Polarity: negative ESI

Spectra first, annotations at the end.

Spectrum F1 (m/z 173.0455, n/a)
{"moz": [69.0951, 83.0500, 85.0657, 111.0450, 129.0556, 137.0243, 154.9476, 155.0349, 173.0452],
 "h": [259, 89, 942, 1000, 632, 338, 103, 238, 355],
 "annotation": ["", "C5H7O- (C2H2O4 lost)", "C5H9O- (C2O4 lost)", "C6H7O2- (CH2O3 lost)", "C6H9O3- (CO2 lost)", "C7H5O3- (2 H2O lost)", "", "C7H7O4- (H2O lost)", "C7H9O5- precursor"]}
Spectrum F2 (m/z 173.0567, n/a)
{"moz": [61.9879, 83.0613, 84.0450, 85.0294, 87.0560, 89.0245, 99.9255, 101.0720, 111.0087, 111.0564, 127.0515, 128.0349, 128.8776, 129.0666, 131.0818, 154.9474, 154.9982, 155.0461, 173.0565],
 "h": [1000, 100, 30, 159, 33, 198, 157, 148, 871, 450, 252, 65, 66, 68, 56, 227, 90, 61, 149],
 "annotation": ["", "C4H7N2- (C2H2O4 lost)", "", "C4H5O2- (C2H4N2O2 lost)", "", "C3H5O3- (C3H4N2O lost)", "", "C4H9N2O- (C2O3 lost)", "C5H3O3- (CH6N2O lost)", "C5H7N2O- (CH2O3 lost)", "C5H7N2O2- (CH2O2 lost)", "C5H6NO3- (CH3NO lost)", "", "C5H9N2O2- (CO2 lost)", "", "", "", "C6H7N2O3- (H2O lost)", "C6H9N2O4- precursor"]}
Spectrum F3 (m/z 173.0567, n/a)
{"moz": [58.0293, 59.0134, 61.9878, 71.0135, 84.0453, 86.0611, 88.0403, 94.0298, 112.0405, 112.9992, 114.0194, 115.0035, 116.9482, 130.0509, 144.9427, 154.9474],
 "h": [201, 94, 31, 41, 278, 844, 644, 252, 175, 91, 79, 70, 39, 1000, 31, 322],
 "annotation": ["C2H4NO- (C4H5NO3 lost)", "C2H3O2- (C4H6N2O2 lost)", "", "C3H3O2- (C3H6N2O2 lost)", "C4H6NO- (C2H3NO3 lost)", "C4H8NO- (C2HNO3 lost)", "C3H6NO2- (C3H3NO2 lost)", "C5H4NO- (CH5NO3 lost)", "C5H6NO2- (CH3NO2 lost)", "C3HN2O3- (C3H8O lost)", "C4H4NO3- (C2H5NO lost)", "C4H3O4- (C2H6N2 lost)", "", "C5H8NO3- (HNCO lost)", "", ""]}
Spectrum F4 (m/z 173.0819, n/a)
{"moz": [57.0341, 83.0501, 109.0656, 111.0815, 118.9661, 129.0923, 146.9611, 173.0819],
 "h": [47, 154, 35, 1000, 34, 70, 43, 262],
 "annotation": ["C3H5O- (C5H8O3 lost)", "C5H7O- (C3H6O3 lost)", "C7H9O- (CH2O2 + H2O lost)", "C7H11O- (CH2O3 lost)", "", "C7H13O2- (CO2 lost)", "", "C8H13O4- precursor"]}
Spectrum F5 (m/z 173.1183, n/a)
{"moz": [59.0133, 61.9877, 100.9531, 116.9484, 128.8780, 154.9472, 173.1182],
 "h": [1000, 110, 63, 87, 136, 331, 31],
 "annotation": ["C2H3O2- (C7H14O lost)", "", "", "", "", "", "C9H17O3- precursor"]}
Spectrum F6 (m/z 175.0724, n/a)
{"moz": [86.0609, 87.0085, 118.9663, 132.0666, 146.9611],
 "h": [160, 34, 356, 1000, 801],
 "annotation": ["C4H8NO- (C2H3NO3 lost)", "", "", "C5H10NO3- (HNCO lost)", ""]}
Spectrum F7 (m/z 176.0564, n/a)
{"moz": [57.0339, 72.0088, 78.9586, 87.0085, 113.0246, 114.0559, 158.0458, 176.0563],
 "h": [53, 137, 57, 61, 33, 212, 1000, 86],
 "annotation": ["C3H5O- (C3H5NO4 lost)", "C2H2NO2- (C4H8O3 lost)", "", "C3H3O3- (C3H7NO2 lost)", "", "C5H8NO2- (CH2O3 lost)", "C6H8NO4- (H2O lost)", "C6H10NO5- precursor"]}
Spectrum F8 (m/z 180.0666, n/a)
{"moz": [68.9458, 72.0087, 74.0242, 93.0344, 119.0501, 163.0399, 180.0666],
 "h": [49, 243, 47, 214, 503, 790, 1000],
 "annotation": ["", "C2H2NO2- (C7H8O lost)", "C2H4NO2- glycinate", "C6H5O- from *c1ccc(O)cc1", "C8H7O- (CH3NO2 lost)", "C9H7O3- (NH3 lost)", "C9H10NO3- precursor"]}

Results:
F1 (173.0455): Likely formula C7H10O5 ([M-H]-, ion C7H9O5-).
Ranked candidates for C7H10O5 [M-H]-: 4-oxoheptanedioic acid, O=C(O)CCC(=O)CCC(=O)O: 0.34 | 2-Oxoheptanedioic acid, O=C(O)CCCCC(=O)C(=O)O: 0.09 | O=CC(CCC(=O)O)CC(=O)O (in silico): 0.07 | 2-(3-oxopropyl)butanedioic acid, O=CCCC(CC(=O)O)C(=O)O: 0.03 | none of these: 0.47
F2 (173.0567): The ion is C6H9N2O4-.
F3 (173.0567): The ion is C6H9N2O4-. Likely class: Carboxylic acids and derivatives.
F4 (173.0819): Putatively Suberic acid (C8H14O4, [M-H]-): O=C(O)CCCCCCC(=O)O. Class: Lipids and lipid-like molecules / Fatty Acyls.
F5 (173.1183): The ion is C9H17O3-.
F6 (175.0724): Likely formula C6H12N2O4 ([M-H]-, ion C6H11N2O4-). Likely class: Carboxylic acids and derivatives.
F7 (176.0564): Likely formula C6H11NO5 ([M-H]-, ion C6H10NO5-). Likely class: Carboxylic acids and derivatives.
Ranked candidates for C6H11NO5 [M-H]-: 4-Hydroxy-4-methylglutamate, CC(O)(CC(N)C(=O)O)C(=O)O: 0.49 | none of these: 0.51
F8 (180.0666): Putatively Tyrosine (C9H11NO3, [M-H]-): NC(Cc1ccc(O)cc1)C(=O)O. Belongs to Organic acids and derivatives > Carboxylic acids and derivatives.
